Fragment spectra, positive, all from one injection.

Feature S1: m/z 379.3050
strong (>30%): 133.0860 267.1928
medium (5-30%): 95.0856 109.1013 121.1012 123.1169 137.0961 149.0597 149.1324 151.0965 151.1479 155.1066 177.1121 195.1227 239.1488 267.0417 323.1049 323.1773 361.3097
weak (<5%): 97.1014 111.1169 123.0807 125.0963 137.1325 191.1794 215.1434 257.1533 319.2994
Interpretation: Likely formula C20H42O6 ([M+H]+, ion C20H43O6+). Class: Organooxygen compounds. Confidence 0.98. Observed at 916 s.
Annotated peaks: 239.1488: C10H23O6+ (C10H20 lost) | 195.1227: C8H19O5+ (C12H24O lost) | 191.1794: C14H23+ (C6H20O6 lost) | 177.1121: C8H17O4+ | 155.1066: C9H15O2+ | 151.1479: C11H19+ | 151.0965: C6H15O4+ | 149.1324: C11H17+ | 137.1325: C10H17+ | 137.0961: C9H13O+ | 133.0860: C6H13O3+ | 125.0963: C8H13O+ | 123.1169: C9H15+ | 123.0807: C8H11O+ | 121.1012: C9H13+ | 111.1169: C8H15+ | 109.1013: C8H13+ | 97.1014: C7H13+ | 95.0856: C7H11+
Possible structures for C20H42O6 [M+H]+ (probability): 2-[2-[2-[2-(2-decoxyethoxy)ethoxy]ethoxy]ethoxy]ethanol, CCCCCCCCCCOCCOCCOCCOCCOCCO (0.38) | CCCCCCC(C)CCOCCOCCOCCOCCOCCO (0.03) | other (0.59)

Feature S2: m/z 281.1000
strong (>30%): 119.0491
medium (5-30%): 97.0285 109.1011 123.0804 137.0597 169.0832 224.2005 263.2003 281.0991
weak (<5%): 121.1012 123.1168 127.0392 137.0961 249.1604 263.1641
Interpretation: Ion formula C14H17O6+; adduct and structure open. Confidence 0.95. Observed at 432 s.
Annotated peaks: 281.0991: C14H17O6+ precursor | 137.0961: C9H13O+ (C5H4O5 lost) | 137.0597: C8H9O2+ (C6H8O4 lost) | 127.0392: C6H7O3+ (C8H10O3 lost) | 123.0804: C8H11O+ (C6H6O5 lost) | 121.1012: C9H13+ (C5H4O6 lost) | 119.0491: C8H7O+ (C6H10O5 lost) | 109.1011: C8H13+ (C6H4O6 lost) | 97.0285: C5H5O2+ (C9H12O4 lost)

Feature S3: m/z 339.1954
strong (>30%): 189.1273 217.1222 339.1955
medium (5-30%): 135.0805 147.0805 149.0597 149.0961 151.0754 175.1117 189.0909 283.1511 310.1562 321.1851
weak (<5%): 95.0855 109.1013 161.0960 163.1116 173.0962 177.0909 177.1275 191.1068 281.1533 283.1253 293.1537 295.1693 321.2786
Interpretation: Ion formula C22H27O3+; adduct and structure open. Confidence 0.99. Observed at 1069 s.
Annotated peaks: 339.1955: C22H27O3+ precursor | 321.1851: C22H25O2+ (H2O lost) | 310.1562: C20H22O3+• | 295.1693: C20H23O2+ (C2H4O lost) | 293.1537: C20H21O2+ (C2H6O lost) | 281.1533: C19H21O2+ (C3H6O lost) | 217.1222: C14H17O2+ (C8H10O lost) | 191.1068: C12H15O2+ (C10H12O lost) | 189.1273: C13H17O+ (C9H10O2 lost) | 189.0909: C12H13O2+ (C10H14O lost) | 177.1275: C12H17O+ (C10H10O2 lost) | 177.0909: C11H13O2+ (C11H14O lost) | 175.1117: C12H15O+ (C10H12O2 lost) | 173.0962: C12H13O+ (C10H14O2 lost) | 163.1116: C11H15O+ (C11H12O2 lost) | 161.0960: C11H13O+ (C11H14O2 lost) | 151.0754: C9H11O2+ (C13H16O lost) | 149.0961: C10H13O+ (C12H14O2 lost) | 149.0597: C9H9O2+ (C13H18O lost) | 147.0805: C10H11O+ (C12H16O2 lost) | 135.0805: C9H11O+ | 109.1013: C8H13+ | 95.0855: C7H11+

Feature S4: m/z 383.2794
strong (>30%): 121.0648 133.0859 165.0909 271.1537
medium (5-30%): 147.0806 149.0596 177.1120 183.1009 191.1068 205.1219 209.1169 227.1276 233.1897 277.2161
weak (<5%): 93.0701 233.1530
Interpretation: Ion formula C22H39O5+; adduct and structure open. Class: Benzene and substituted derivatives. Possibly formed in the source. Confidence 1.00. Observed at 926 s.
Annotated peaks: 277.2161: C18H29O2+ (C4H10O3 lost) | 271.1537: C14H23O5+ (C8H16 lost) | 233.1897: C16H25O+ (C6H14O4 lost) | 227.1276: C12H19O4+ (C10H20O lost) | 209.1169: C12H17O3+ (C10H22O2 lost) | 205.1219: C13H17O2+ (C9H22O3 lost) | 191.1068: C12H15O2+ (C10H24O3 lost) | 183.1009: C10H15O3+ | 165.0909: C10H13O2+ | 149.0596: C9H9O2+ | 147.0806: C10H11O+ | 121.0648: C8H9O+ | 93.0701: C7H9+

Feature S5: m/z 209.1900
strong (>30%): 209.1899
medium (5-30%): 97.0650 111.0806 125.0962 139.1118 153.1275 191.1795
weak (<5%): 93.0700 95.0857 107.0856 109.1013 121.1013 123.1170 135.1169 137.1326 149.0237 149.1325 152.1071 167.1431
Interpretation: Ion formula C14H25O+; adduct and structure open. Confidence 1.00. Observed at 852 s.
Annotated peaks: 209.1899: C14H25O+ precursor | 191.1795: C14H23+ (H2O lost) | 167.1431: C11H19O+ (C3H6 lost) | 153.1275: C10H17O+ (C4H8 lost) | 149.1325: C11H17+ (C3H8O lost) | 139.1118: C9H15O+ (C5H10 lost) | 137.1326: C10H17+ (C4H8O lost) | 135.1169: C10H15+ (C4H10O lost) | 125.0962: C8H13O+ (C6H12 lost) | 123.1170: C9H15+ (C5H10O lost) | 121.1013: C9H13+ (C5H12O lost) | 111.0806: C7H11O+ (C7H14 lost) | 109.1013: C8H13+ (C6H12O lost) | 107.0856: C8H11+ (C6H14O lost) | 97.0650: C6H9O+ (C8H16 lost) | 95.0857: C7H11+ (C7H14O lost) | 93.0700: C7H9+ (C7H16O lost)

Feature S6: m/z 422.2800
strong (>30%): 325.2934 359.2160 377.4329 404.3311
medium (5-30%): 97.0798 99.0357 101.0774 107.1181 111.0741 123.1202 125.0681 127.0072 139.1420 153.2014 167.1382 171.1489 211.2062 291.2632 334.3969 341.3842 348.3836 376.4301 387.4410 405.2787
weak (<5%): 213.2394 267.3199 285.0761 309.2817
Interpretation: No confident match or formula. Observed at 299 s.

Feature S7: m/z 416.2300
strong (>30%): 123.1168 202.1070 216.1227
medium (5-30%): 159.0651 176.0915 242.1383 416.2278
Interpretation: Likely formula C20H33NO8 ([M+H]+, ion C20H34NO8+). Confidence 0.97. Observed at 246 s.
Annotated peaks: 416.2278: C20H34NO8+ precursor | 242.1383: C12H20NO4+ (C8H14O4 lost) | 216.1227: C10H18NO4+ | 202.1070: C9H16NO4+ | 176.0915: C7H14NO4+ | 159.0651: C7H11O4+ | 123.1168: C9H15+
Possible structures for C20H33NO8 [M+H]+ (probability): COC(=O)CCC(=O)OCCN1C(C)(C)CC(OC(=O)CCC(=O)O)CC1(C)C (in silico) (0.17) | other (0.83)

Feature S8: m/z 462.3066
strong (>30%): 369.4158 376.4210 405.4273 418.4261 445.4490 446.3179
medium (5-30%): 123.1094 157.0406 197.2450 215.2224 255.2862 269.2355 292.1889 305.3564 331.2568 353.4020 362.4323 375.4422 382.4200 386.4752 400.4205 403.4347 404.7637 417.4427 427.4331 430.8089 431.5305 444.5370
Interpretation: No confident match or formula. Observed at 358 s.

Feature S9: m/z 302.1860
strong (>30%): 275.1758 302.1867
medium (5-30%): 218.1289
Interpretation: Likely formula C17H23N3O2 ([M+H]+, ion C17H24N3O2+). Confidence 0.95. Observed at 472 s.
Annotated peaks: 302.1867: C17H24N3O2+ precursor | 275.1758: C16H23N2O2+ (HCN lost) | 218.1289: C12H16N3O+ (C5H8O lost)

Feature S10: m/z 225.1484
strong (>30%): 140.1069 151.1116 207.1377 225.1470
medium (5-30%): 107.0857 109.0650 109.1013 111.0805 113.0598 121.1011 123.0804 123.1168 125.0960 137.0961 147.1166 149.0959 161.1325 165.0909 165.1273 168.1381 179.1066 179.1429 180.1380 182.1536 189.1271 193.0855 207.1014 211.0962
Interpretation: Ion formula C13H21O3+; adduct and structure open. This ion alone may not settle the call. Confidence 0.97. Observed at 322 s.
Annotated peaks: 225.1470: C13H21O3+ precursor | 207.1377: C13H19O2+ (H2O lost) | 189.1271: C13H17O+ (2 H2O lost) | 179.1429: C12H19O+ (CH2O2 lost) | 179.1066: C11H15O2+ (C2H6O lost) | 165.1273: C11H17O+ (C2H4O2 lost) | 165.0909: C10H13O2+ (C3H8O lost) | 161.1325: C12H17+ (CH2O2 + H2O lost) | 151.1116: C10H15O+ (C3H6O2 lost) | 149.0959: C10H13O+ (C3H8O2 lost) | 147.1166: C11H15+ (C2H6O3 lost) | 137.0961: C9H13O+ (C4H8O2 lost) | 125.0960: C8H13O+ (C5H8O2 lost) | 123.1168: C9H15+ (C4H6O3 lost) | 123.0804: C8H11O+ (C5H10O2 lost) | 121.1011: C9H13+ (C4H8O3 lost) | 113.0598: C6H9O2+ (C7H12O lost) | 111.0805: C7H11O+ (C6H10O2 lost) | 109.1013: C8H13+ (C5H8O3 lost) | 109.0650: C7H9O+ (C6H12O2 lost) | 107.0857: C8H11+ (C5H10O3 lost)

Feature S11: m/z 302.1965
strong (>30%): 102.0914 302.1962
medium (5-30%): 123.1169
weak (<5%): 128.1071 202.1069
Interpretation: Likely formula C15H27NO5 ([M+H]+, ion C15H28NO5+). Confidence 0.97. Observed at 169 s.
Annotated peaks: 302.1962: C15H28NO5+ precursor | 202.1069: C9H16NO4+ (C6H12O lost) | 128.1071: C7H14NO+ (C8H14O4 lost) | 123.1169: C9H15+ (C6H13NO5 lost) | 102.0914: C5H12NO+
Possible structures for C15H27NO5 [M+H]+ (probability): CC1(C)CC(OC(=O)CCC(=O)O)CC(C)(C)N1CCO (0.59) | CC1(C)CC(O)CC(C)(C)N1CCOC(=O)CCC(=O)O (0.05) | CCON1C(C)(C)CC(OC(=O)CCC(=O)O)CC1(C)C (0.04) | CC(O)N1C(C)(C)CC(OC(=O)CCC(=O)O)CC1(C)C (0.03) | other (0.29)

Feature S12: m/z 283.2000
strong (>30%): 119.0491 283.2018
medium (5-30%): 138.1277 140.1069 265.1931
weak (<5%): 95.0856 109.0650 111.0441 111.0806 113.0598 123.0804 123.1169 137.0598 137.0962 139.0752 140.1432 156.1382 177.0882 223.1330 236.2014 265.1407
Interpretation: Level 4: C15H26N2O3 | [M+H]+. Observed at 322 s.
Annotated peaks: 283.2018: C15H27N2O3+ precursor | 223.1330: C13H19O3+ (C2H8N2 lost) | 156.1382: C9H18NO+ (C6H9NO2 lost) | 140.1432: C9H18N+ (C6H9NO3 lost) | 140.1069: C8H14NO+ (C7H13NO2 lost) | 139.0752: C8H11O2+ (C7H16N2O lost) | 138.1277: C9H16N+ (C6H11NO3 lost) | 137.0962: C9H13O+ (C6H14N2O2 lost) | 137.0598: C8H9O2+ (C7H18N2O lost) | 123.1169: C9H15+ (C6H12N2O3 lost) | 123.0804: C8H11O+ (C7H16N2O2 lost) | 119.0491: C8H7O+ (C7H20N2O2 lost) | 113.0598: C6H9O2+ (C9H18N2O lost) | 111.0806: C7H11O+ (C8H16N2O2 lost) | 111.0441: C6H7O2+ (C9H20N2O lost) | 109.0650: C7H9O+ (C8H18N2O2 lost) | 95.0856: C7H11+ (C8H16N2O3 lost)

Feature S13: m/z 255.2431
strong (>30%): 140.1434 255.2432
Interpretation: Ion formula C15H31N2O+; adduct and structure open. Confidence 0.99. Observed at 227 s.
Annotated peaks: 255.2432: C15H31N2O+ precursor | 140.1434: C9H18N+ (C6H13NO lost)

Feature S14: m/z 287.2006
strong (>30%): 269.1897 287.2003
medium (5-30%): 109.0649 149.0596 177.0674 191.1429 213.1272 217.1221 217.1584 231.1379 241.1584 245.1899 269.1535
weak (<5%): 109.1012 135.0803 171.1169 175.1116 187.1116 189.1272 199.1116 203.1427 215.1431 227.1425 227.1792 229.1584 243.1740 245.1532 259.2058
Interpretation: Ion formula C19H27O2+; adduct and structure open. Confidence 1.00. Observed at 613 s.
Annotated peaks: 287.2003: C19H27O2+ precursor | 269.1897: C19H25O+ (H2O lost) | 259.2058: C18H27O+ (CO lost) | 245.1899: C17H25O+ (C2H2O lost) | 245.1532: C16H21O2+ (C3H6 lost) | 243.1740: C17H23O+ (C2H4O lost) | 241.1584: C17H21O+ (C2H6O lost) | 231.1379: C15H19O2+ (C4H8 lost) | 229.1584: C16H21O+ (C3H6O lost) | 227.1792: C17H23+ (C2H4O2 lost) | 227.1425: C16H19O+ (C3H8O lost) | 217.1584: C15H21O+ (C4H6O lost) | 217.1221: C14H17O2+ (C5H10 lost) | 215.1431: C15H19O+ (C4H8O lost) | 213.1272: C15H17O+ (C4H10O lost) | 203.1427: C14H19O+ (C5H8O lost) | 199.1116: C14H15O+ (C5H12O lost) | 191.1429: C13H19O+ (C6H8O lost) | 189.1272: C13H17O+ (C6H10O lost) | 187.1116: C13H15O+ (C6H12O lost) | 175.1116: C12H15O+ (C7H12O lost) | 171.1169: C13H15+ (C6H12O2 lost) | 149.0596: C9H9O2+ (C10H18 lost) | 135.0803: C9H11O+ (C10H16O lost) | 109.1012: C8H13+ (C11H14O2 lost) | 109.0649: C7H9O+ (C12H18O lost)

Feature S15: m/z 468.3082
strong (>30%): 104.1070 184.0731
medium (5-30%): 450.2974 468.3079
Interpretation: Lipid: LPC 14:0 (C22H46NO7P, [M+H]+). Observed at 895 s.
Annotated peaks: 468.3079: C22H47NO7P+ precursor | 450.2974: C22H45NO6P+ (H2O lost) | 184.0731: C5H15NO4P+ | 104.1070: C5H14NO+

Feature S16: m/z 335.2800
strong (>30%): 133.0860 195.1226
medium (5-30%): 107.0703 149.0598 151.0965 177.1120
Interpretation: Likely formula C18H38O5 ([M+H]+, ion C18H39O5+). Class: Organooxygen compounds. Confidence 0.96. Observed at 917 s.
Annotated peaks: 195.1226: C8H19O5+ (C10H20 lost) | 151.0965: C6H15O4+ (C12H24O lost) | 107.0703: C4H11O3+
Possible structures for C18H38O5 [M+H]+ (probability): 2-[2-[2-(2-decoxyethoxy)ethoxy]ethoxy]ethanol, CCCCCCCCCCOCCOCCOCCOCCO (0.43) | other (0.57)

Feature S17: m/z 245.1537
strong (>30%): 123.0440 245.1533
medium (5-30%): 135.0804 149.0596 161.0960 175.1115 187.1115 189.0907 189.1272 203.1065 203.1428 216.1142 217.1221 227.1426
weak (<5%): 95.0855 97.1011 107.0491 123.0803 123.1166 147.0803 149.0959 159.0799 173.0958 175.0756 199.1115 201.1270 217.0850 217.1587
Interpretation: Ion formula C16H21O2+; adduct and structure open. Confidence 0.93. Observed at 695 s.
Annotated peaks: 245.1533: C16H21O2+ precursor | 227.1426: C16H19O+ (H2O lost) | 217.1587: C15H21O+ (CO lost) | 217.1221: C14H17O2+ (C2H4 lost) | 216.1142: C14H16O2+• | 203.1428: C14H19O+ (C2H2O lost) | 203.1065: C13H15O2+ (C3H6 lost) | 201.1270: C14H17O+ (C2H4O lost) | 199.1115: C14H15O+ (C2H6O lost) | 189.1272: C13H17O+ (C3H4O lost) | 189.0907: C12H13O2+ (C4H8 lost) | 187.1115: C13H15O+ (C3H6O lost) | 175.1115: C12H15O+ (C4H6O lost) | 175.0756: C11H11O2+ (C5H10 lost) | 173.0958: C12H13O+ (C4H8O lost) | 161.0960: C11H13O+ (C5H8O lost) | 159.0799: C11H11O+ (C5H10O lost) | 149.0959: C10H13O+ (C6H8O lost) | 149.0596: C9H9O2+ (C7H12 lost) | 147.0803: C10H11O+ (C6H10O lost) | 135.0804: C9H11O+ (C7H10O lost) | 123.1166: C9H15+ (C7H6O2 lost) | 123.0803: C8H11O+ (C8H10O lost) | 123.0440: C7H7O2+ (C9H14 lost) | 107.0491: C7H7O+ (C9H14O lost) | 97.1011: C7H13+ (C9H8O2 lost) | 95.0855: C7H11+ (C9H10O2 lost)

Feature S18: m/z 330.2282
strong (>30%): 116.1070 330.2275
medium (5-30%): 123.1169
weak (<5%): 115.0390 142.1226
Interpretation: Likely formula C17H31NO5 ([M+H]+, ion C17H32NO5+). Class: Fatty Acyls. Confidence 0.96. Observed at 454 s.
Annotated peaks: 330.2275: C17H32NO5+ precursor | 142.1226: C8H16NO+ (C9H16O4 lost) | 123.1169: C9H15+ | 116.1070: C6H14NO+ | 115.0390: C5H7O3+
Possible structures for C17H31NO5 [M+H]+ (probability): COCCN1C(C)(C)CC(OC(=O)CCCC(=O)O)CC1(C)C (in silico) (0.09) | COCCN1C(C)(C)CC(OC(=O)CCC(=O)OC)CC1(C)C (in silico) (0.06) | other (0.85)

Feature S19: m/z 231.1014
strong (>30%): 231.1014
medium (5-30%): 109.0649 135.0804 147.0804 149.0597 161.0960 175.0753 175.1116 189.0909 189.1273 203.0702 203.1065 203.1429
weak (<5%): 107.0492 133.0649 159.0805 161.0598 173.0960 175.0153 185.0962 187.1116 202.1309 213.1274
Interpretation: Ion formula C14H15O3+; adduct and structure open. Confidence 0.98. Observed at 407 s.
Annotated peaks: 231.1014: C14H15O3+ precursor | 203.1065: C13H15O2+ (CO lost) | 203.0702: C12H11O3+ (C2H4 lost) | 189.0909: C12H13O2+ (C2H2O lost) | 187.1116: C13H15O+ (CO2 lost) | 185.0962: C13H13O+ (CH2O2 lost) | 175.1116: C12H15O+ (C2O2 lost) | 175.0753: C11H11O2+ (C3H4O lost) | 173.0960: C12H13O+ (C2H2O2 lost) | 161.0960: C11H13O+ (C3H2O2 lost) | 161.0598: C10H9O2+ (C4H6O lost) | 159.0805: C11H11O+ (C3H4O2 lost) | 149.0597: C9H9O2+ (C5H6O lost) | 147.0804: C10H11O+ (C4H4O2 lost) | 135.0804: C9H11O+ (C5H4O2 lost) | 133.0649: C9H9O+ (C5H6O2 lost) | 109.0649: C7H9O+ (C7H6O2 lost) | 107.0492: C7H7O+ (C7H8O2 lost)

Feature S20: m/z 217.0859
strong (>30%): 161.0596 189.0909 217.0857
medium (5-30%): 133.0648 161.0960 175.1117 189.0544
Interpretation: Ion formula C13H13O3+; adduct and structure open. Confidence 1.00. Observed at 344 s.
Annotated peaks: 217.0857: C13H13O3+ precursor | 189.0909: C12H13O2+ (CO lost) | 189.0544: C11H9O3+ (C2H4 lost) | 161.0960: C11H13O+ (C2O2 lost) | 161.0596: C10H9O2+ (C3H4O lost) | 133.0648: C9H9O+ (C4H4O2 lost)

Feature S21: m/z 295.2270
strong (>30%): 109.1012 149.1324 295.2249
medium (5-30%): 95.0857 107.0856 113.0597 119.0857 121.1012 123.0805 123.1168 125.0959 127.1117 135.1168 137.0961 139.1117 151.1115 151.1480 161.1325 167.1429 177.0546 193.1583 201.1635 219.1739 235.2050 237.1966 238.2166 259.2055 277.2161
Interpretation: Ion formula C18H31O3+; adduct and structure open. Confidence 1.00. Observed at 593 s.
Annotated peaks: 295.2249: C18H31O3+ precursor | 277.2161: C18H29O2+ (H2O lost) | 259.2055: C18H27O+ (2 H2O lost) | 235.2050: C16H27O+ (C2H4O2 lost) | 219.1739: C15H23O+ (C3H8O2 lost) | 201.1635: C15H21+ (C3H10O3 lost) | 193.1583: C13H21O+ (C5H10O2 lost) | 167.1429: C11H19O+ (C7H12O2 lost) | 161.1325: C12H17+ (C6H14O3 lost) | 151.1480: C11H19+ (C7H12O3 lost) | 151.1115: C10H15O+ (C8H16O2 lost) | 149.1324: C11H17+ (C7H14O3 lost) | 139.1117: C9H15O+ (C9H16O2 lost) | 137.0961: C9H13O+ (C9H18O2 lost) | 135.1168: C10H15+ (C8H16O3 lost) | 127.1117: C8H15O+ (C10H16O2 lost) | 125.0959: C8H13O+ (C10H18O2 lost) | 123.1168: C9H15+ (C9H16O3 lost) | 123.0805: C8H11O+ (C10H20O2 lost) | 121.1012: C9H13+ (C9H18O3 lost) | 119.0857: C9H11+ (C9H20O3 lost) | 113.0597: C6H9O2+ (C12H22O lost) | 109.1012: C8H13+ (C10H18O3 lost) | 107.0856: C8H11+ (C10H20O3 lost) | 95.0857: C7H11+

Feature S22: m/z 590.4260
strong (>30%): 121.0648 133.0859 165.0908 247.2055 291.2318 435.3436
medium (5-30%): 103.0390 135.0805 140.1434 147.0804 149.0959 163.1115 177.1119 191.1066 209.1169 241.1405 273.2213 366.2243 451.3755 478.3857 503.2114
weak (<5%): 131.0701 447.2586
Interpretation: Ion formula C31H60NO9+; adduct and structure open. Confidence 0.99. Observed at 1050 s.
Annotated peaks: 451.3755: C28H51O4+ (C3H9NO5 lost) | 447.2586: C22H39O9+ (C9H21N lost) | 291.2318: C19H31O2+ | 273.2213: C19H29O+ | 247.2055: C17H27O+ | 209.1169: C12H17O3+ | 191.1066: C12H15O2+ | 165.0908: C10H13O2+ | 163.1115: C11H15O+ | 149.0959: C10H13O+ | 147.0804: C10H11O+ | 135.0805: C9H11O+ | 131.0701: C6H11O3+ | 121.0648: C8H9O+ | 103.0390: C4H7O3+

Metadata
Species: Homo sapiens
Acquired on: LTQ Orbitrap Velos
Preparation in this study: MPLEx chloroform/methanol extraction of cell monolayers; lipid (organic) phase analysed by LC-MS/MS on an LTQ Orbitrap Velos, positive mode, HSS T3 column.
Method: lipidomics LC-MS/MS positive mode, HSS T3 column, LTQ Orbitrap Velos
Material: primary human airway epithelial cells
Treatment: icMERS-CoV infection
Time: 48 h
Title: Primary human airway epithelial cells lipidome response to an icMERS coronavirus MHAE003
